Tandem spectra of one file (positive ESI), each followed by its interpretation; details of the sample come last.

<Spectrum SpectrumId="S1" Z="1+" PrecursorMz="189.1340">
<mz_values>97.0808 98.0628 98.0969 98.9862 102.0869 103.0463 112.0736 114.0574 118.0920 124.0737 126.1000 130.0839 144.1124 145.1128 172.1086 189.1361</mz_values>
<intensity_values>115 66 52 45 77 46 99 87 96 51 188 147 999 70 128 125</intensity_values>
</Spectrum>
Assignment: Likely formula C7H16N4O2 ([M+H]+, ion C7H17N4O2+). Class: Carboxylic acids and derivatives. Confidence 0.93. It comes off at 0.3 min.
Peaks:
  98.0969 = C6H12N+ loss of CH5N3O2
  144.1124 = C6H14N3O+ loss of CH3NO
  172.1086 = C7H14N3O2+ loss of NH3
  189.1361 = C7H17N4O2+ (precursor)
Chance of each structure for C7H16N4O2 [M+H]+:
  34% Homoarginine, N=C(N)NCCCCC(N)C(=O)O
  66% none of these

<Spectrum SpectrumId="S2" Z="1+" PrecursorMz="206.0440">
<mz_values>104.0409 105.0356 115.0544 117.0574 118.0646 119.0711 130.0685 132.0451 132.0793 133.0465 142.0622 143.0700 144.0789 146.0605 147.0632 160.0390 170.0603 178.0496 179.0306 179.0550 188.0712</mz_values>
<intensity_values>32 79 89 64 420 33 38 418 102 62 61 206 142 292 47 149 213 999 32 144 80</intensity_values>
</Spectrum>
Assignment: Likely formula C10H7NO4 ([M+H]+, ion C10H8NO4+). Confidence 0.98. It comes off at 1.3 min.
Peaks:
  115.0544 = C9H7+ loss of CHNO4
  118.0646 = C8H8N+ loss of C2O4
  132.0451 = C8H6NO+ loss of C2H2O3
  160.0390 = C9H6NO2+ loss of CH2O2
  178.0496 = C9H8NO3+ loss of CO
Chance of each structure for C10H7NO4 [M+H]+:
  23% xanthurenic acid, O=C(O)c1cc(O)c2cccc(O)c2n1
  3% 3-hydroxykynurenic acid, O=C(O)c1[nH]c2ccccc2c(=O)c1O
  74% none of these

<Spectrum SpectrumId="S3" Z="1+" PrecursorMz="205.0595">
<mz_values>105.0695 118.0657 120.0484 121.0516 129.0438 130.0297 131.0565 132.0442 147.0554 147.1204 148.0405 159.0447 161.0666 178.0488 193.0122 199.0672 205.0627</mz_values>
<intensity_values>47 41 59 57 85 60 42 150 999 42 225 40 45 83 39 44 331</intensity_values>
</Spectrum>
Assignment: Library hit: O=C(O)Cn1cnc2ccccc2c1=O; C10H8N2O3; [M+H]+. It comes off at 2.1 min.
Peaks:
  129.0438 = C8H5N2+ loss of C2H4O3
  132.0442 = C8H6NO+ loss of C2H3NO2
  147.0554 = C8H7N2O+ from *n1cnc2ccccc2c1=O
  148.0405 = C8H6NO2+ loss of C2H3NO
  205.0627 = C10H9N2O3+ (precursor)

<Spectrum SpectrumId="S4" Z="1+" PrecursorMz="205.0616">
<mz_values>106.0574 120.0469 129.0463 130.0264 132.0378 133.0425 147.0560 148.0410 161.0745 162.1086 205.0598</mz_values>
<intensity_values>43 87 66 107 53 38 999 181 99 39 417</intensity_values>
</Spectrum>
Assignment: [M+H]+ of C10H8N2O3; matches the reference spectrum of O=C(O)Cn1cnc2ccccc2c1=O. It comes off at 2.2 min.
Peaks:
  147.0560 = C8H7N2O+ from *n1cnc2ccccc2c1=O
  205.0598 = C10H9N2O3+ (precursor)

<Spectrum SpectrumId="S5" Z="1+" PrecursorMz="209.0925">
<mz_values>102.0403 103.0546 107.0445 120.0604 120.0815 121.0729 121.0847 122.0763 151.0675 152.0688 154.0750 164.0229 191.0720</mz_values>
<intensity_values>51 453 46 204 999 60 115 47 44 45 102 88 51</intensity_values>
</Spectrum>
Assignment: Likely formula C10H12N2O3 ([M+H]+, ion C10H13N2O3+). Confidence 0.93. It comes off at 2.5 min.
Peaks:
  103.0546 = C8H7+
  107.0445 = C2H7N2O3+
  120.0815 = C8H10N+ loss of C2H3NO3
Chance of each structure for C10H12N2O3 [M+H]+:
  46% N-carbamoylphenylalanine, NC(=O)NC(Cc1ccccc1)C(=O)O
  54% none of these

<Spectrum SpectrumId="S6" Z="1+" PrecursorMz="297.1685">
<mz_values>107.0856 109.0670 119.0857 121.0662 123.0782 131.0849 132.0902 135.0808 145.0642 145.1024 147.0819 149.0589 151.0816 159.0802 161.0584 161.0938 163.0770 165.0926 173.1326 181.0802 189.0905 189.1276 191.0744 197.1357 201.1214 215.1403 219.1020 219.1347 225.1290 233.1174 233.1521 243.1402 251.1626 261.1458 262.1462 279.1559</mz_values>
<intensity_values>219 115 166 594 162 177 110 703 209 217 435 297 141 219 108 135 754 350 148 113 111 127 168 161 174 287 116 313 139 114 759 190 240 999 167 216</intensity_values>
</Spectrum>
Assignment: Likely formula C16H24O5 ([M+H]+, ion C16H25O5+). Confidence 0.91. It comes off at 3.3 min.
Peaks:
  107.0856 = C8H11+
  119.0857 = C9H11+
  131.0849 = C10H11+
  135.0808 = C9H11O+
  145.0642 = C10H9O+
  145.1024 = C11H13+
  149.0589 = C9H9O2+
  159.0802 = C11H11O+
  161.0584 = C10H9O2+
  173.1326 = C13H17+
  189.1276 = C13H17O+
  219.1020 = C13H15O3+ loss of C3H10O2
  225.1290 = C16H17O+ loss of H8O4
  233.1174 = C14H17O3+ loss of C2H8O2
  233.1521 = C15H21O2+ loss of CH2O2 + H2O
  251.1626 = C15H23O3+ loss of CH2O2
  261.1458 = C16H21O3+ loss of 2 H2O
Chance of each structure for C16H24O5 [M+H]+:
  6% O=C(O)CCC1=C(C=CC(O)CCCCCO)CCC1=O
  4% 3,4-dimethyl-5-carboxybutyl-2-furanpentanoic acid, Cc1c(CCCCC(=O)O)oc(CCCCC(=O)O)c1C
  90% none of these

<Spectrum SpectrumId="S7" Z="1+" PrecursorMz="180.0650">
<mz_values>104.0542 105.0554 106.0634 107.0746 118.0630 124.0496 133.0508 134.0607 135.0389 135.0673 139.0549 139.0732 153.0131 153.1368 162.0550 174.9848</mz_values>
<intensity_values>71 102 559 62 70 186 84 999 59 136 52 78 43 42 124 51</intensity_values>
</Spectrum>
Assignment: Likely formula C9H9NO3 ([M+H]+, ion C9H10NO3+). Confidence 0.92. It comes off at 3.4 min.
Peaks:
  134.0607 = C8H8NO+ loss of CH2O2
  162.0550 = C9H8NO2+ loss of H2O
Chance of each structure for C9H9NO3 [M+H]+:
  5% O=C(O)CCC(=O)c1cccnc1
  5% 3-(4-aminophenyl)pyruvic acid, Nc1ccc(CC(=O)C(=O)O)cc1
  90% none of these

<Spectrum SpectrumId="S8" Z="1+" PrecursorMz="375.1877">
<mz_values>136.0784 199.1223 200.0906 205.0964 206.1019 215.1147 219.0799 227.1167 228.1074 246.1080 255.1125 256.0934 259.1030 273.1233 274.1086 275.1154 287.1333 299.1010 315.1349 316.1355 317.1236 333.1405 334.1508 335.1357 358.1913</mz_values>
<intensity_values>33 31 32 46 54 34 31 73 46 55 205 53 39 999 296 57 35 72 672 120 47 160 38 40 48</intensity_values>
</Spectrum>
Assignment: The ion is C20H27N2O5+. Confidence 0.92. It comes off at 3.8 min.
Peaks:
  205.0964 = C11H13N2O2+
  206.1019 = C8H16NO5+
  227.1167 = C14H15N2O+
  255.1125 = C15H15N2O2+
  273.1233 = C15H17N2O3+
  274.1086 = C15H16NO4+
  315.1349 = C17H19N2O4+ loss of C3H8O

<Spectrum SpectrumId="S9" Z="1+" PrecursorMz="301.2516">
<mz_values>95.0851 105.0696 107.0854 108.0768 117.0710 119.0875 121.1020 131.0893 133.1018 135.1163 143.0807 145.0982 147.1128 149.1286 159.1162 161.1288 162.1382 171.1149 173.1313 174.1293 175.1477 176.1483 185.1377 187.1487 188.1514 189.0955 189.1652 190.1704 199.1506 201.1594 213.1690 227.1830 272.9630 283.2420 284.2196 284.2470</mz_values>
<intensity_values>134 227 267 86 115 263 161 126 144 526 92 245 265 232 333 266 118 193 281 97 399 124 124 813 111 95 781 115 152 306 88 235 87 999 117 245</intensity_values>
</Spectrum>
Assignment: The ion is C21H33O+. Class: Steroids and steroid derivatives. Confidence 1.00. It comes off at 4.1 min.
Peaks:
  95.0851 = C7H11+
  105.0696 = C8H9+
  107.0854 = C8H11+
  117.0710 = C9H9+
  121.1020 = C9H13+
  133.1018 = C10H13+
  135.1163 = C10H15+
  159.1162 = C12H15+
  173.1313 = C13H17+
  175.1477 = C13H19+
  187.1487 = C14H19+
  189.1652 = C14H21+
  283.2420 = C21H31+ loss of H2O

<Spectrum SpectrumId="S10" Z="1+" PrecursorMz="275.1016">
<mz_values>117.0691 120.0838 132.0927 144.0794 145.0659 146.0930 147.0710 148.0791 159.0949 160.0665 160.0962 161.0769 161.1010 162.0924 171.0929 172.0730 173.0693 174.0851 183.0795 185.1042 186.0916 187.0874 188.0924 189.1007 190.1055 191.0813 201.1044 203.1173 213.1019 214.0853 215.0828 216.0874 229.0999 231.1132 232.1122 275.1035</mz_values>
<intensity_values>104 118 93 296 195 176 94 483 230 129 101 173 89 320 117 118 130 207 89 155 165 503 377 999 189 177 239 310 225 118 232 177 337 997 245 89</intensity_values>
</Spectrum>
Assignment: Best ion formula, uncertain: C14H15N2O4+. Confidence 0.88. It comes off at 4.2 min.
Peaks:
  117.0691 = C9H9+
  144.0794 = C10H10N+
  145.0659 = C10H9O+
  162.0924 = C10H12NO+
  171.0929 = C11H11N2+
  173.0693 = C10H9N2O+
  183.0795 = C13H11O+ loss of CH4N2O3
  186.0916 = C12H12NO+ loss of C2H3NO3
  187.0874 = C11H11N2O+ loss of C3H4O3
  189.1007 = C11H13N2O+ loss of C3H2O3
  191.0813 = C10H11N2O2+ loss of C4H4O2
  203.1173 = C12H15N2O+ loss of C2O3
  213.1019 = C13H13N2O+ loss of CH2O3
  214.0853 = C13H12NO2+ loss of CH3NO2
  215.0828 = C12H11N2O2+ loss of C2H4O2
  231.1132 = C13H15N2O2+ loss of CO2
  275.1035 = C14H15N2O4+ (precursor)

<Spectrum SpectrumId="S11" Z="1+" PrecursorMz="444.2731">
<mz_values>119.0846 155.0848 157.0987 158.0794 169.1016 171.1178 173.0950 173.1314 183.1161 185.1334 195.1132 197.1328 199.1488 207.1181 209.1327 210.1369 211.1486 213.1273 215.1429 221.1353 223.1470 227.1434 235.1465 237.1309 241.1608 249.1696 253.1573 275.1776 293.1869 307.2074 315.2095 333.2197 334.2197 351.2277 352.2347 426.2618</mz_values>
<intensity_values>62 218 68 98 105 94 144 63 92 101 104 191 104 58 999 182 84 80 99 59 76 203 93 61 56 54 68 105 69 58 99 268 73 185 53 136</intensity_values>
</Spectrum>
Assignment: The ion is C26H38NO5+. Confidence 1.00. It comes off at 4.6 min.
Peaks:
  119.0846 = C9H11+
  155.0848 = C12H11+
  169.1016 = C13H13+
  171.1178 = C13H15+
  173.0950 = C12H13O+
  173.1314 = C13H17+
  183.1161 = C14H15+
  185.1334 = C14H17+
  197.1328 = C15H17+
  199.1488 = C15H19+
  207.1181 = C16H15+
  209.1327 = C16H17+
  211.1486 = C16H19+
  213.1273 = C15H17O+
  215.1429 = C15H19O+
  223.1470 = C17H19+
  227.1434 = C16H19O+
  235.1465 = C18H19+
  249.1696 = C12H25O5+
  253.1573 = C18H21O+
  293.1869 = C21H25O+
  307.2074 = C22H27O+
  315.2095 = C24H27+
  333.2197 = C24H29O+
  426.2618 = C26H36NO4+ loss of H2O

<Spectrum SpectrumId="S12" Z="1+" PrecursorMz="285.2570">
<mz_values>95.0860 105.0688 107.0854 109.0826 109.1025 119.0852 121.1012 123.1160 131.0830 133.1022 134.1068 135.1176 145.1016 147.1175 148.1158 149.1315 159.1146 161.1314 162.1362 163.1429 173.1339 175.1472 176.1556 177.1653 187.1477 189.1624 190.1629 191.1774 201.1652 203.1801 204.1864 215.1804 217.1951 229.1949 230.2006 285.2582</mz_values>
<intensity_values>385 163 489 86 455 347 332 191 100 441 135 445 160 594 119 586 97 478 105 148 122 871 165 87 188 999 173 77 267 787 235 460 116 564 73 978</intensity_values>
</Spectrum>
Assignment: The ion is C21H33+. Confidence 1.00. It comes off at 4.8 min.
Peaks:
  95.0860 = C7H11+
  105.0688 = C8H9+
  107.0854 = C8H11+
  109.1025 = C8H13+
  119.0852 = C9H11+
  121.1012 = C9H13+
  123.1160 = C9H15+
  133.1022 = C10H13+
  135.1176 = C10H15+
  145.1016 = C11H13+
  147.1175 = C11H15+
  149.1315 = C11H17+
  161.1314 = C12H17+
  173.1339 = C13H17+
  175.1472 = C13H19+
  187.1477 = C14H19+ loss of C7H14
  189.1624 = C14H21+ loss of C7H12
  201.1652 = C15H21+ loss of C6H12
  203.1801 = C15H23+ loss of C6H10
  215.1804 = C16H23+ loss of C5H10
  217.1951 = C16H25+ loss of C5H8
  229.1949 = C17H25+ loss of C4H8
  285.2582 = C21H33+ (precursor)

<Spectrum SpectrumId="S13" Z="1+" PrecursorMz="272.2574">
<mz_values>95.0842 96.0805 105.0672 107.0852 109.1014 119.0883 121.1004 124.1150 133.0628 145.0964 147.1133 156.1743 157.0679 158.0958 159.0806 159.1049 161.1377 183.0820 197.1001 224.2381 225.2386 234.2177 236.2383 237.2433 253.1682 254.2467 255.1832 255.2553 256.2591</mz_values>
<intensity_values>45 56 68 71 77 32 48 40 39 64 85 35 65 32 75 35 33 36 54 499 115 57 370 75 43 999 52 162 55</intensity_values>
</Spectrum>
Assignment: Likely formula C16H33NO2 ([M+H]+, ion C16H34NO2+). Confidence 0.71. It comes off at 5.0 min.
Peaks:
  95.0842 = C7H11+
  96.0805 = C6H10N+
  107.0852 = C8H11+
  109.1014 = C8H13+
  121.1004 = C9H13+
  224.2381 = C15H30N+ loss of CH4O2
  236.2383 = C16H30N+ loss of 2 H2O
  254.2467 = C16H32NO+ loss of H2O

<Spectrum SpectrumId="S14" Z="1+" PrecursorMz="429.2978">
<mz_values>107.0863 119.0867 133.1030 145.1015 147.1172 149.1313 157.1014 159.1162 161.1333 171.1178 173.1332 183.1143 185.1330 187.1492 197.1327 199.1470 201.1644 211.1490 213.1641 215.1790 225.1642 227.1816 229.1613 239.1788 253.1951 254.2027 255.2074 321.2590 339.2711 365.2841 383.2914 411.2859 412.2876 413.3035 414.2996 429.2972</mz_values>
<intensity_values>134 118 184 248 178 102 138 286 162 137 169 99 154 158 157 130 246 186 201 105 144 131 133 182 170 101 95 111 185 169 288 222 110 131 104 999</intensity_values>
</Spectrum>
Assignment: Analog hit: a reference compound | CC(CCC(=O)N(C)CC(=O)O)C1CCC2C3C(O)CC4CC(O)CCC4(C)C3CCC12C | [M+H-H2O]+ | delta -17.0265 | -H3N. Ion formula C27H41O4+. Treat the relationship as a lead only. It comes off at 5.2 min.
Peaks:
  107.0863 = C8H11+
  119.0867 = C9H11+
  145.1015 = C11H13+
  147.1172 = C11H15+
  149.1313 = C11H17+
  157.1014 = C12H13+
  159.1162 = C12H15+
  161.1333 = C12H17+
  171.1178 = C13H15+
  173.1332 = C13H17+
  185.1330 = C14H17+
  187.1492 = C14H19+
  199.1470 = C15H19+
  201.1644 = C15H21+
  211.1490 = C16H19+
  213.1641 = C16H21+
  215.1790 = C16H23+
  225.1642 = C17H21+
  239.1788 = C18H23+
  253.1951 = C19H25+
  321.2590 = C24H33+
  339.2711 = C24H35O+ loss of C3H6O3
  411.2859 = C27H39O3+ loss of H2O
  429.2972 = C27H41O4+ (precursor)

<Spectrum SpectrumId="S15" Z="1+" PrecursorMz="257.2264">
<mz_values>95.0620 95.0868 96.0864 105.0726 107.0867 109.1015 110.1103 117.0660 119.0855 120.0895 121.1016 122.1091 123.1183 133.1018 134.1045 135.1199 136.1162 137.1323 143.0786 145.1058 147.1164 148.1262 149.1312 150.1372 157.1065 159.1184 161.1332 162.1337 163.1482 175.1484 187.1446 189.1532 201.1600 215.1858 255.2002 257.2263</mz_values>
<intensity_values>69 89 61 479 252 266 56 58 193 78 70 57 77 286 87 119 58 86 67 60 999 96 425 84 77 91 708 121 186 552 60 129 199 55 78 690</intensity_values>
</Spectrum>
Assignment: The ion is C19H29+. Confidence 1.00. It comes off at 5.2 min.
Peaks:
  95.0868 = C7H11+
  107.0867 = C8H11+
  109.1015 = C8H13+
  119.0855 = C9H11+
  121.1016 = C9H13+
  133.1018 = C10H13+
  137.1323 = C10H17+
  147.1164 = C11H15+
  149.1312 = C11H17+
  161.1332 = C12H17+ loss of C7H12
  163.1482 = C12H19+ loss of C7H10
  175.1484 = C13H19+ loss of C6H10
  257.2263 = C19H29+ (precursor)
Chance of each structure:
  16% Androstane-3,17-diol, CC12CCC3C(CCC4CC(O)CCC43C)C1CCC2O as [M+H-2H2O]+
  9% CC12CCCC1C1CC=C3CC(O)CCC3(C)C1CC2 as [M+H-H2O]+
  9% CC12CCCC=C1CCC1C2CCC2(C)C(O)CCC12 as [M+H-H2O]+
  66% none of these

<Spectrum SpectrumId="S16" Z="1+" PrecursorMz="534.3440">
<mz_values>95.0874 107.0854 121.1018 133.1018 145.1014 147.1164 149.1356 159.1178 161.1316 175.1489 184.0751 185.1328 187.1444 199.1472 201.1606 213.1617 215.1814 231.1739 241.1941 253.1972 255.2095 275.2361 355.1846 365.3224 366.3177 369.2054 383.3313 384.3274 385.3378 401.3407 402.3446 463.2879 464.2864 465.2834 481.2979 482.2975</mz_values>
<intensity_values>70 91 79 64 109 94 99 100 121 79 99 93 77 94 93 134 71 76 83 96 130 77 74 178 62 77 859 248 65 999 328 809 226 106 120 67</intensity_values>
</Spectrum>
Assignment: The ion is C27H52NO7S+. Confidence 0.98. It comes off at 5.5 min.
Peaks:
  107.0854 = C8H11+
  121.1018 = C9H13+
  133.1018 = C10H13+
  145.1014 = C11H13+
  147.1164 = C11H15+
  159.1178 = C12H15+
  161.1316 = C12H17+
  175.1489 = C13H19+
  184.0751 = C12H10NO+
  185.1328 = C14H17+
  199.1472 = C15H19+
  213.1617 = C16H21+
  215.1814 = C13H27S+
  231.1739 = C16H23O+
  241.1941 = C18H25+
  255.2095 = C19H27+
  275.2361 = C19H31O+
  365.3224 = C24H45S+
  383.3313 = C24H47OS+
  401.3407 = C24H49O2S+
  463.2879 = C27H43O4S+ loss of H9NO3
  464.2864 = C26H42NO4S+ loss of CH10O3
  465.2834 = C23H45O7S+ loss of C4H7N
  481.2979 = C27H45O5S+ loss of 2 H2O + NH3

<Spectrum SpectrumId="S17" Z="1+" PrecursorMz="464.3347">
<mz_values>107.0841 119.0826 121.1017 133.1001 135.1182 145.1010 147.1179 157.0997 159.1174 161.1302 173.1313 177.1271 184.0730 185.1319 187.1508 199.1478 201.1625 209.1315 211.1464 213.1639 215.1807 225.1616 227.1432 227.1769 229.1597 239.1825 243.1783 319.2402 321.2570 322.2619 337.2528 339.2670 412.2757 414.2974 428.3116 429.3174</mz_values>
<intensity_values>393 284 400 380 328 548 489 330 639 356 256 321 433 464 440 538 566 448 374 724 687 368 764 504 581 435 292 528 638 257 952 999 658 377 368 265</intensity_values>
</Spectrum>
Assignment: Level 3: C27H45NO5 | [M+H]+ | CC(CCC(=O)N(C)CC(=O)O)C1CCC2C3C(O)CC4CC(O)CCC4(C)C3CCC12C or isomer Alternative with the same formula: CC(CCC(=O)NCCC(=O)O)C1CCC2C3CCC4CC(O)CCC4(C)C3CC(O)C12C. It comes off at 5.5 min.
Peaks:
  107.0841 = C8H11+
  121.1017 = C9H13+
  133.1001 = C10H13+
  145.1010 = C11H13+
  147.1179 = C11H15+
  157.0997 = C12H13+
  159.1174 = C12H15+
  173.1313 = C13H17+
  177.1271 = C12H17O+
  185.1319 = C14H17+
  199.1478 = C15H19+
  201.1625 = C15H21+
  211.1464 = C16H19+
  213.1639 = C16H21+
  215.1807 = C16H23+
  225.1616 = C17H21+
  229.1597 = C16H21O+
  321.2570 = C24H33+
  339.2670 = C24H35O+
  428.3116 = C27H42NO3+ loss of 2 H2O

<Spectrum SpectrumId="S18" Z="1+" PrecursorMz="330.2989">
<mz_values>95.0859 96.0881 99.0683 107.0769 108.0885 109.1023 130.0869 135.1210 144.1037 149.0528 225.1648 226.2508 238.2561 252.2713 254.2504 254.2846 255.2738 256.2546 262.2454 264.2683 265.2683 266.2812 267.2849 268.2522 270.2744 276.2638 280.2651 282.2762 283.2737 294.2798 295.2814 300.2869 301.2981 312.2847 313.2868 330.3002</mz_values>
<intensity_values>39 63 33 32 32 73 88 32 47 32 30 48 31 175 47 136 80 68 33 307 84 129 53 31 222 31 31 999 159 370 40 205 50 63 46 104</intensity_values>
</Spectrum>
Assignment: The ion is C19H40NO3+. Confidence 0.98. It comes off at 5.5 min.
Peaks:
  109.1023 = C8H13+
  130.0869 = C6H12NO2+
  226.2508 = C15H32N+
  254.2846 = C17H36N+ loss of C2H4O3
  264.2683 = C18H34N+ loss of CH6O3
  282.2762 = C18H36NO+ loss of CH4O2
  294.2798 = C19H36NO+ loss of 2 H2O
  300.2869 = C18H38NO2+ loss of CH2O
  330.3002 = C19H40NO3+ (precursor)

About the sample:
Source given for the study: animalia
MS platform: maXis
Preparation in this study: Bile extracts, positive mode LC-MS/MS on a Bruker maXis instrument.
Run details: method: positive mode LC-MS/MS, maXis; material: bile
Dataset: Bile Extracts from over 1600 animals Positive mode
